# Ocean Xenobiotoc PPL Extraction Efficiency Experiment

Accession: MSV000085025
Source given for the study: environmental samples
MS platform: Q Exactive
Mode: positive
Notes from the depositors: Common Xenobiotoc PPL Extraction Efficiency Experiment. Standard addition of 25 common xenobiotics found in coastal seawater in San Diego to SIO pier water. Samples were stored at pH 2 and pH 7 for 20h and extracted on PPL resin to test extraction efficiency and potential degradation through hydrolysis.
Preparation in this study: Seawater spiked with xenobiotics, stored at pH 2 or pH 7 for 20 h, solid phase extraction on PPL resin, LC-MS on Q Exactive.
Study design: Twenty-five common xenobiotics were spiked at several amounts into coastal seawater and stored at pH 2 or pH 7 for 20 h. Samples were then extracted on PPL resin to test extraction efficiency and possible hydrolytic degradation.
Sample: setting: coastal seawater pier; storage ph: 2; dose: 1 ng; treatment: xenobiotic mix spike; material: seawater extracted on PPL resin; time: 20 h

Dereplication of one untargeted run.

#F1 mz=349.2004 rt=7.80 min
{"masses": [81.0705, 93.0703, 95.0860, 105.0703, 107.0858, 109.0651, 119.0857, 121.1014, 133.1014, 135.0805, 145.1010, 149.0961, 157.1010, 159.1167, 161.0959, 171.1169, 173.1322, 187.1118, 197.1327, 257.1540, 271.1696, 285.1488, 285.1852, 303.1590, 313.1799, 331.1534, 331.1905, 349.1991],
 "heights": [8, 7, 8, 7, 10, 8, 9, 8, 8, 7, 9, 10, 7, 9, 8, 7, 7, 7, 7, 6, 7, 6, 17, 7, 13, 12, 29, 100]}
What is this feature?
No annotation.

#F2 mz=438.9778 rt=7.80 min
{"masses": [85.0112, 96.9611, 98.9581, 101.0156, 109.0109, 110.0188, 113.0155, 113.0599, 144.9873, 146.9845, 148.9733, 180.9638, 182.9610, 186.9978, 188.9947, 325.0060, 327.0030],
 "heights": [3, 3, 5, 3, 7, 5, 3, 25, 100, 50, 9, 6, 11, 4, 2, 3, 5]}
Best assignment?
No annotation.

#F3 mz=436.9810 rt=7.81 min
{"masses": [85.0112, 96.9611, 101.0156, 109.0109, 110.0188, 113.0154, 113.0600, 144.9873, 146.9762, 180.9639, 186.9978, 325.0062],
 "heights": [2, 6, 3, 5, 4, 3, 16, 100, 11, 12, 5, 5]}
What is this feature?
No annotation.

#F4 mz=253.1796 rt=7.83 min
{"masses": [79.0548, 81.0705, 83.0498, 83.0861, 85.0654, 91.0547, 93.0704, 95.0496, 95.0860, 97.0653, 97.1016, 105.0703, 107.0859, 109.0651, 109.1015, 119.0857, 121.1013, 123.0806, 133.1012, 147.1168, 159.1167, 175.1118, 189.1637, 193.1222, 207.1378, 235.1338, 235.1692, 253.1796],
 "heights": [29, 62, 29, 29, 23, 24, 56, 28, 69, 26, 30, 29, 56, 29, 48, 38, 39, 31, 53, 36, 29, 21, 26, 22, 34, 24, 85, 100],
 "ann": ["C6H7+ loss of C9H18O3", "C6H9+ loss of C9H16O3", "C5H7O+ loss of C10H18O2", "C6H11+ loss of C9H14O3", "C5H9O+ loss of C10H16O2", "C7H7+ loss of C8H18O3", "C7H9+ loss of C8H16O3", "C6H7O+ loss of C9H18O2", "C7H11+ loss of C8H14O3", "C6H9O+ loss of C9H16O2", "C7H13+ loss of C8H12O3", "C8H9+ loss of C7H16O3", "C8H11+ loss of C7H14O3", "C7H9O+ loss of C8H16O2", "C8H13+ loss of C7H12O3", "C9H11+ loss of C6H14O3", "", "C8H11O+ loss of C7H14O2", "", "C11H15+ loss of C4H10O3", "C12H15+ loss of C3H10O3", "C12H15O+ loss of C3H10O2", "C14H21+ loss of CH2O2 + H2O", "C12H17O2+ loss of C3H8O", "C13H19O2+ loss of C2H6O", "", "C15H23O2+ loss of H2O", "precursor"]}
Which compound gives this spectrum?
Ion C15H25O3+, likely [M+H]+ of C15H24O3; structure open.

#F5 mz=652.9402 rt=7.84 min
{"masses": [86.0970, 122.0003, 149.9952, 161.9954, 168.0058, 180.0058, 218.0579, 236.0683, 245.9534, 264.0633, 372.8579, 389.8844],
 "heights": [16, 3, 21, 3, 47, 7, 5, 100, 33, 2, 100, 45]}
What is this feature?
Unknown.

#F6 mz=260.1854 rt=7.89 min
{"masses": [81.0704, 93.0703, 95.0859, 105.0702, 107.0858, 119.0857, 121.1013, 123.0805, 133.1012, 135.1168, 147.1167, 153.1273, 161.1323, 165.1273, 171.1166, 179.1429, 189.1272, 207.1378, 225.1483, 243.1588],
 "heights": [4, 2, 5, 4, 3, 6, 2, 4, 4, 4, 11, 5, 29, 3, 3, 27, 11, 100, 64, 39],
 "ann": ["", "", "C7H11+ loss of C6H15NO4", "", "", "C9H11+ loss of C4H15NO4", "", "", "", "", "C11H15+ loss of C2H11NO4", "C10H17O+ loss of C3H9NO3", "C12H17+ loss of CH9NO4", "", "", "C12H19O+ loss of CH7NO3", "C13H17O+ loss of H9NO3", "C13H19O2+ loss of 2 H2O + NH3", "C13H21O3+ loss of H2O + NH3", "C13H23O4+ loss of NH3"]}
Identity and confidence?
Ion C13H26NO4+, likely [M+NH4]+ of C13H22O4; structure open.

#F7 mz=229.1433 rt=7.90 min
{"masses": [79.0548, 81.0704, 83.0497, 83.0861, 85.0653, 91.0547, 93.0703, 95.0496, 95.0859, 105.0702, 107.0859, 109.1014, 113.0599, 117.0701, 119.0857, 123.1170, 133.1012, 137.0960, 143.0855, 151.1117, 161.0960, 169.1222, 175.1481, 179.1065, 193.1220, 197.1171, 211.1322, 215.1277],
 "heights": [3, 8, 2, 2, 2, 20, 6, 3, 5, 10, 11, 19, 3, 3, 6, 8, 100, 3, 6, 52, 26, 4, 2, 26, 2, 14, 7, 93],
 "ann": ["", "C6H9+ loss of C6H12O4", "", "", "", "C7H7+ loss of C5H14O4", "C7H9+ loss of C5H12O4", "", "C7H11+ loss of C5H10O4", "C8H9+ loss of C4H12O4", "C8H11+ loss of C4H10O4", "C8H13+ loss of C4H8O4", "", "", "C9H11+ loss of C3H10O4", "C9H15+ loss of C3H6O4", "", "", "C11H11+ loss of CH10O4", "C10H15O+ loss of C2H6O3", "C11H13O+ loss of CH8O3", "", "", "C11H15O2+ loss of CH6O2", "", "C11H17O3+ loss of CH4O", "", "C11H19O4+ loss of CH2"]}
What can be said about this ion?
Ion C12H21O4+, likely [M+H]+ of C12H20O4; structure open.

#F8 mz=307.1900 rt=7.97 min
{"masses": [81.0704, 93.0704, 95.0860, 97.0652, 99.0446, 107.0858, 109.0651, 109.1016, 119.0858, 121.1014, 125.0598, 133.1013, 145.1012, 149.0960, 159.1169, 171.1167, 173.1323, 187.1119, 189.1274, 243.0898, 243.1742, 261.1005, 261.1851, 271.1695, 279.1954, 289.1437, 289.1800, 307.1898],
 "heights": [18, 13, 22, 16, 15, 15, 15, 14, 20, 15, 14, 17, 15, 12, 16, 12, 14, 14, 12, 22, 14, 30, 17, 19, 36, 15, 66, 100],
 "ann": ["C6H9+", "C7H9+", "C7H11+", "C6H9O+", "C5H7O2+", "C8H11+", "C7H9O+ loss of C11H18O3", "C8H13+ loss of C10H14O4", "C9H11+ loss of C9H16O4", "", "C7H9O2+ loss of C11H18O2", "", "C11H13+ loss of C7H14O4", "C10H13O+ loss of C8H14O3", "C12H15+ loss of C6H12O4", "C13H15+ loss of C5H12O4", "C13H17+ loss of C5H10O4", "C13H15O+ loss of C5H12O3", "C13H17O+ loss of C5H10O3", "", "C17H23O+ loss of CH2O2 + H2O", "", "C17H25O2+ loss of CH2O2", "C18H23O2+ loss of 2 H2O", "C17H27O3+ loss of CO", "", "C18H25O3+ loss of H2O", "precursor"]}
Identity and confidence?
Ion formula C18H27O4+; adduct and structure open.

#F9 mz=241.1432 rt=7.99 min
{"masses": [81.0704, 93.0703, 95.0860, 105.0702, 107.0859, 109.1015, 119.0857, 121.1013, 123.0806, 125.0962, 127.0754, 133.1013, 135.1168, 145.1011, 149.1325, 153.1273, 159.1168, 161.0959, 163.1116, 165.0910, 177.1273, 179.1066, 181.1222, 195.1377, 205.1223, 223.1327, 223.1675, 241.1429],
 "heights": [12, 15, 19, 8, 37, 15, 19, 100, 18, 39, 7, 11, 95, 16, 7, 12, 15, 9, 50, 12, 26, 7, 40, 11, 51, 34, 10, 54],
 "ann": ["C6H9+ loss of C7H12O4", "C7H9+ loss of C6H12O4", "C7H11+ loss of C6H10O4", "C8H9+ loss of C5H12O4", "C8H11+ loss of C5H10O4", "C8H13+ loss of C5H8O4", "C9H11+ loss of C4H10O4", "", "C8H11O+ loss of C5H10O3", "C8H13O+ loss of C5H8O3", "C7H11O2+ loss of C6H10O2", "", "C10H15+ loss of C3H6O4", "C11H13+ loss of C2H8O4", "C11H17+ loss of C2H4O4", "C10H17O+ loss of C3H4O3", "C12H15+ loss of CH6O4", "C11H13O+ loss of C2H8O3", "C11H15O+ loss of C2H6O3", "C10H13O2+ loss of C3H8O2", "C12H17O+ loss of CH2O2 + H2O", "C11H15O2+ loss of C2H6O2", "C11H17O2+ loss of C2H4O2", "C12H19O2+ loss of CH2O2", "C13H17O2+ loss of 2 H2O", "C13H19O3+ loss of H2O", "", "precursor"]}
What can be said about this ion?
Ion C13H21O4+, likely [M+H]+ of C13H20O4; structure open.

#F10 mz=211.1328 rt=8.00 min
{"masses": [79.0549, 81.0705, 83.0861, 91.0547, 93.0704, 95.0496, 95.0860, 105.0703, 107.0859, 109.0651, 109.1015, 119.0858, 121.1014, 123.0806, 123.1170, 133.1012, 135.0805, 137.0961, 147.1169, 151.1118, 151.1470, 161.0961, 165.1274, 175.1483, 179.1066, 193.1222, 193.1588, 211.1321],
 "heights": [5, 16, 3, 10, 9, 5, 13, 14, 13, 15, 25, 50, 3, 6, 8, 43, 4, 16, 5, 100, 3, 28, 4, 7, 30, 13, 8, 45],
 "ann": ["C6H7+ loss of C6H12O3", "C6H9+ loss of C6H10O3", "", "C7H7+ loss of C5H12O3", "C7H9+ loss of C5H10O3", "C6H7O+ loss of C6H12O2", "C7H11+ loss of C5H8O3", "C8H9+ loss of C4H10O3", "C8H11+ loss of C4H8O3", "C7H9O+ loss of C5H10O2", "C8H13+ loss of C4H6O3", "C9H11+ loss of C3H8O3", "", "C8H11O+ loss of C4H8O2", "C9H15+ loss of C3H4O3", "", "C9H11O+ loss of C3H8O2", "C9H13O+ loss of C3H6O2", "C11H15+ loss of CH2O2 + H2O", "C10H15O+ loss of C2H4O2", "", "C11H13O+ loss of CH6O2", "", "", "C11H15O2+ loss of CH4O", "C12H17O2+ loss of H2O", "", "precursor"]}
Annotation?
Ion formula C12H19O3+; adduct and structure open.

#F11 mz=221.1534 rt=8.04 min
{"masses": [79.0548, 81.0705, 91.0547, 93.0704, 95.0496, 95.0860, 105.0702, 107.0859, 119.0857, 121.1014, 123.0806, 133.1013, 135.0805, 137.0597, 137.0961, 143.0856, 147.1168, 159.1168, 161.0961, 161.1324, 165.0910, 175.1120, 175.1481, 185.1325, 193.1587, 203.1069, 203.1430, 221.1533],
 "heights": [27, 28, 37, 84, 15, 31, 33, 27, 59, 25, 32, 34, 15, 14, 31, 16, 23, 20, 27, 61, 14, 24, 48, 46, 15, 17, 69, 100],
 "ann": ["C6H7+ loss of C8H14O2", "C6H9+ loss of C8H12O2", "C7H7+ loss of C7H14O2", "C7H9+ loss of C7H12O2", "C6H7O+ loss of C8H14O", "C7H11+ loss of C7H10O2", "C8H9+ loss of C6H12O2", "C8H11+ loss of C6H10O2", "C9H11+ loss of C5H10O2", "", "C8H11O+ loss of C6H10O", "", "C9H11O+ loss of C5H10O", "C8H9O2+ loss of C6H12", "C9H13O+ loss of C5H8O", "C11H11+ loss of C3H10O2", "C11H15+ loss of C3H6O2", "C12H15+ loss of C2H6O2", "C11H13O+ loss of C3H8O", "C12H17+ loss of C2H4O2", "C10H13O2+ loss of C4H8", "C12H15O+ loss of C2H6O", "C13H19+ loss of CH2O2", "C14H17+ loss of 2 H2O", "C13H21O+ loss of CO", "", "C14H19O+ loss of H2O", "precursor"]}
What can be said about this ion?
Ion formula C14H21O2+; adduct and structure open.

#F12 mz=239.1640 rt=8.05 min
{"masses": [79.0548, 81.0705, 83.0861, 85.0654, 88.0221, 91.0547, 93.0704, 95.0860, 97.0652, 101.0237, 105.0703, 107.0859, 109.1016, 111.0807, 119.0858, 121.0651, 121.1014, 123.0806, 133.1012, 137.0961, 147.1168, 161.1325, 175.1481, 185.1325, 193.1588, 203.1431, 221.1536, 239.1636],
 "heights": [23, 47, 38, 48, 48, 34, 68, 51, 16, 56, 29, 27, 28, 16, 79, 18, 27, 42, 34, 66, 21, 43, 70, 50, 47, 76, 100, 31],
 "ann": ["", "C6H9+ loss of C8H14O3", "C6H11+ loss of C8H12O3", "C5H9O+ loss of C9H14O2", "", "C7H7+ loss of C7H16O3", "C7H9+ loss of C7H14O3", "C7H11+ loss of C7H12O3", "C6H9O+ loss of C8H14O2", "", "C8H9+ loss of C6H14O3", "C8H11+ loss of C6H12O3", "C8H13+ loss of C6H10O3", "C7H11O+ loss of C7H12O2", "C9H11+ loss of C5H12O3", "C8H9O+ loss of C6H14O2", "", "C8H11O+ loss of C6H12O2", "", "C9H13O+ loss of C5H10O2", "C11H15+ loss of C3H8O3", "C12H17+ loss of C2H6O3", "C13H19+ loss of CH2O2 + H2O", "", "C13H21O+ loss of CH2O2", "C14H19O+ loss of 2 H2O", "C14H21O2+ loss of H2O", "precursor"]}
Which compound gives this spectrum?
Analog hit: 5-hydroxyculmorin | CC1(C)C(O)CCC2(C)C3C(O)CC2(C)C(O)C31 | [M+H-H2O]+ | delta +1.9793 | +O -CH2. That gives C14H23O3+. The formula is firmer than the structure.

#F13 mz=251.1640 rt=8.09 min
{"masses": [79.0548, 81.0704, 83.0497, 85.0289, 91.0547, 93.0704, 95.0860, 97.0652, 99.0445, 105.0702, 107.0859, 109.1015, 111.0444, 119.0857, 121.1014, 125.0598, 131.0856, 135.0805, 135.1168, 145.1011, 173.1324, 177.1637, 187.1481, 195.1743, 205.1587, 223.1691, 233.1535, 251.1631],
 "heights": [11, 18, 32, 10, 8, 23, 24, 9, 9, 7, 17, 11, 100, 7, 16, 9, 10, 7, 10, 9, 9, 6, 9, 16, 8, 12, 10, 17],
 "ann": ["C6H7+ loss of C9H16O3", "C6H9+ loss of C9H14O3", "C5H7O+ loss of C10H16O2", "C4H5O2+ loss of C11H18O", "C7H7+ loss of C8H16O3", "C7H9+ loss of C8H14O3", "C7H11+ loss of C8H12O3", "C6H9O+ loss of C9H14O2", "C5H7O2+ loss of C10H16O", "C8H9+ loss of C7H14O3", "C8H11+ loss of C7H12O3", "C8H13+ loss of C7H10O3", "C6H7O2+ loss of C9H16O", "C9H11+ loss of C6H12O3", "", "C7H9O2+ loss of C8H14O", "C10H11+ loss of C5H12O3", "C9H11O+ loss of C6H12O2", "C10H15+ loss of C5H8O3", "C11H13+ loss of C4H10O3", "C13H17+ loss of C2H6O3", "C13H21+ loss of C2H2O3", "C14H19+ loss of CH2O2 + H2O", "C13H23O+ loss of C2O2", "C14H21O+ loss of CH2O2", "C14H23O2+ loss of CO", "C15H21O2+ loss of H2O", "precursor"]}
Annotation?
Ion formula C15H23O3+; adduct and structure open.

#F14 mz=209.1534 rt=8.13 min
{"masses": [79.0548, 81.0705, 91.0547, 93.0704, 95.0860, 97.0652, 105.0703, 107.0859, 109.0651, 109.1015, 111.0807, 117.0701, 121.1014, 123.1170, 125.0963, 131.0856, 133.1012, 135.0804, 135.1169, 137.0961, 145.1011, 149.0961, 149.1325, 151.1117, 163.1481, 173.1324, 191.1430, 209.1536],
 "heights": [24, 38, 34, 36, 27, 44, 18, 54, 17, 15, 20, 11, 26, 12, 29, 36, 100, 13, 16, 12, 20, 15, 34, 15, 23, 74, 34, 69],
 "ann": ["C6H7+ loss of C7H14O2", "C6H9+ loss of C7H12O2", "C7H7+ loss of C6H14O2", "C7H9+ loss of C6H12O2", "C7H11+ loss of C6H10O2", "C6H9O+ loss of C7H12O", "C8H9+ loss of C5H12O2", "C8H11+ loss of C5H10O2", "C7H9O+ loss of C6H12O", "C8H13+ loss of C5H8O2", "C7H11O+ loss of C6H10O", "", "", "C9H15+ loss of C4H6O2", "C8H13O+ loss of C5H8O", "C10H11+ loss of C3H10O2", "", "C9H11O+ loss of C4H10O", "C10H15+ loss of C3H6O2", "C9H13O+ loss of C4H8O", "C11H13+ loss of C2H8O2", "C10H13O+ loss of C3H8O", "C11H17+ loss of C2H4O2", "C10H15O+ loss of C3H6O", "C12H19+ loss of CH2O2", "C13H17+ loss of 2 H2O", "C13H19O+ loss of H2O", "precursor"]}
Identity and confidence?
Ion formula C13H21O2+; adduct and structure open.

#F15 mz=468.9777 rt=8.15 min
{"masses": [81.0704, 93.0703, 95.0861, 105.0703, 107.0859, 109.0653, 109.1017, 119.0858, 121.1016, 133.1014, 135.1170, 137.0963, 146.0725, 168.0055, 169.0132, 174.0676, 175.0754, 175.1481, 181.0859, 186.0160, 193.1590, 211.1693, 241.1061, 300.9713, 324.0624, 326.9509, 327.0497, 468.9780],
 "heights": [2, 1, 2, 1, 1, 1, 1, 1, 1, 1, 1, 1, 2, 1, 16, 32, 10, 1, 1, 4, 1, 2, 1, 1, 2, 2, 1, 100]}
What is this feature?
Unknown.

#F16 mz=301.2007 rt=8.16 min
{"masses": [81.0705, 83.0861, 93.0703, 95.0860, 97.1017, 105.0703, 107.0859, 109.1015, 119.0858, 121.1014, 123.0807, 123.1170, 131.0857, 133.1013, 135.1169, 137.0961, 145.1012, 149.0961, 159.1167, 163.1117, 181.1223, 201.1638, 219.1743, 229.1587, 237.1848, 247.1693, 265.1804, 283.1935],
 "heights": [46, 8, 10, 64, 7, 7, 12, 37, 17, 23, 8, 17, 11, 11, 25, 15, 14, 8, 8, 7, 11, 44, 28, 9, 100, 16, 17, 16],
 "ann": ["C6H9+", "C6H11+", "C7H9+", "C7H11+", "C7H13+", "C8H9+ loss of C8H20O5", "C8H11+ loss of C8H18O5", "C8H13+ loss of C8H16O5", "C9H11+ loss of C7H18O5", "", "C8H11O+ loss of C8H18O4", "C9H15+ loss of C7H14O5", "C10H11+ loss of C6H18O5", "", "C10H15+ loss of C6H14O5", "C9H13O+ loss of C7H16O4", "C11H13+ loss of C5H16O5", "C10H13O+ loss of C6H16O4", "C12H15+ loss of C4H14O5", "C11H15O+ loss of C5H14O4", "C11H17O2+ loss of C5H12O3", "C15H21+ loss of CH8O5", "C15H23O+ loss of CH6O4", "C16H21O+ loss of H8O4", "C15H25O2+ loss of CH2O2 + H2O", "C16H23O2+ loss of 3 H2O", "C16H25O3+ loss of 2 H2O", ""]}
Identity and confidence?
Ion C16H29O5+, likely [M+H]+ of C16H28O5; structure open.
Possible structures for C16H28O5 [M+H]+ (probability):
  O=C(O)CCCCCCCC(=O)CCCCCCC(=O)O (in silico): 0.11
  other: 0.89

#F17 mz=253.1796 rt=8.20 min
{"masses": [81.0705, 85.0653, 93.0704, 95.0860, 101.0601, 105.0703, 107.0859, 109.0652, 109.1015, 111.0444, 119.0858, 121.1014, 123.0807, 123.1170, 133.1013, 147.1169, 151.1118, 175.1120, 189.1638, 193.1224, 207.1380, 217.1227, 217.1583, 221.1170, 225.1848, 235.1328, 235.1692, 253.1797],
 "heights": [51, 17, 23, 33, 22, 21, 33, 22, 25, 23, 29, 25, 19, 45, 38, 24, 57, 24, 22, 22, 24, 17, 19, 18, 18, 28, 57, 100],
 "ann": ["C6H9+ loss of C9H16O3", "C5H9O+ loss of C10H16O2", "C7H9+ loss of C8H16O3", "C7H11+ loss of C8H14O3", "C5H9O2+ loss of C10H16O", "C8H9+ loss of C7H16O3", "C8H11+ loss of C7H14O3", "C7H9O+ loss of C8H16O2", "C8H13+ loss of C7H12O3", "C6H7O2+ loss of C9H18O", "C9H11+ loss of C6H14O3", "", "C8H11O+ loss of C7H14O2", "C9H15+ loss of C6H10O3", "", "C11H15+ loss of C4H10O3", "C10H15O+ loss of C5H10O2", "C12H15O+ loss of C3H10O2", "", "", "", "", "C15H21O+ loss of 2 H2O", "", "", "", "C15H23O2+ loss of H2O", "precursor"]}
What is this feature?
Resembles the [M+H-H2O]+ spectrum of 5-hydroxyculmorin (CC1(C)C(O)CCC2(C)C3C(O)CC2(C)C(O)C31, m/z 237.1849); the precursor differs by +O. That gives C15H25O3+. The scaffold is a hypothesis.

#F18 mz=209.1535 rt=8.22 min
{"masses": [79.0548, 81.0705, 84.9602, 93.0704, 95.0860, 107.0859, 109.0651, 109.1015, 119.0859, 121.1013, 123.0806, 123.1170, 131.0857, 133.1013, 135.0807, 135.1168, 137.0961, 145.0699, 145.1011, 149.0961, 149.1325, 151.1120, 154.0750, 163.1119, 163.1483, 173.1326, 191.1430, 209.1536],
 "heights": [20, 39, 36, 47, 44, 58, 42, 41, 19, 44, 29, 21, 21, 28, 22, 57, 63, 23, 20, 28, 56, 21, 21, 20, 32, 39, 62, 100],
 "ann": ["C6H7+ loss of C7H14O2", "C6H9+ loss of C7H12O2", "", "C7H9+ loss of C6H12O2", "C7H11+ loss of C6H10O2", "C8H11+ loss of C5H10O2", "C7H9O+ loss of C6H12O", "C8H13+ loss of C5H8O2", "C9H11+ loss of C4H10O2", "", "C8H11O+ loss of C5H10O", "C9H15+ loss of C4H6O2", "C10H11+ loss of C3H10O2", "", "C9H11O+ loss of C4H10O", "C10H15+ loss of C3H6O2", "C9H13O+ loss of C4H8O", "", "C11H13+ loss of C2H8O2", "C10H13O+ loss of C3H8O", "C11H17+ loss of C2H4O2", "C10H15O+ loss of C3H6O", "", "C11H15O+ loss of C2H6O", "C12H19+ loss of CH2O2", "C13H17+ loss of 2 H2O", "C13H19O+ loss of H2O", "precursor"]}
Annotation?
Ion formula C13H21O2+; adduct and structure open.

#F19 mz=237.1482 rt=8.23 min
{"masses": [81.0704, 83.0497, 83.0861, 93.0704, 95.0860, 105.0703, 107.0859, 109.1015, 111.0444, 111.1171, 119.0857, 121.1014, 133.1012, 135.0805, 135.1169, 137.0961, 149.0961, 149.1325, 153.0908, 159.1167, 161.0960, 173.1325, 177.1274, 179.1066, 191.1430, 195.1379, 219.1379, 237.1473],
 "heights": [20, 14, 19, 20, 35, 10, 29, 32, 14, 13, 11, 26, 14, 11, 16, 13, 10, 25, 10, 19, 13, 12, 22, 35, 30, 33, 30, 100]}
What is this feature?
Unassigned.

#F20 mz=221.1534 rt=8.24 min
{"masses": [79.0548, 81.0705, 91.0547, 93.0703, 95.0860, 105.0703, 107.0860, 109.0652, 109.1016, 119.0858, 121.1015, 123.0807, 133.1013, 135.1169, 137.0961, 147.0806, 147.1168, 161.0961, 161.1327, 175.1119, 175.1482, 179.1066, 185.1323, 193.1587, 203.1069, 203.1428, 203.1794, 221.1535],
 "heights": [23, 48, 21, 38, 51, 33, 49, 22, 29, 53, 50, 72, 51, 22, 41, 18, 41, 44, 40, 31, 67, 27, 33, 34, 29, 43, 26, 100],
 "ann": ["C6H7+ loss of C8H14O2", "C6H9+ loss of C8H12O2", "C7H7+ loss of C7H14O2", "C7H9+ loss of C7H12O2", "C7H11+ loss of C7H10O2", "C8H9+ loss of C6H12O2", "C8H11+ loss of C6H10O2", "C7H9O+ loss of C7H12O", "C8H13+ loss of C6H8O2", "C9H11+ loss of C5H10O2", "", "C8H11O+ loss of C6H10O", "", "C10H15+ loss of C4H6O2", "C9H13O+ loss of C5H8O", "C10H11O+ loss of C4H10O", "C11H15+ loss of C3H6O2", "C11H13O+ loss of C3H8O", "C12H17+ loss of C2H4O2", "C12H15O+ loss of C2H6O", "C13H19+ loss of CH2O2", "C11H15O2+ loss of C3H6", "C14H17+ loss of 2 H2O", "C13H21O+ loss of CO", "", "C14H19O+ loss of H2O", "", "precursor"]}
What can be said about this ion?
Ion formula C14H21O2+; adduct and structure open.
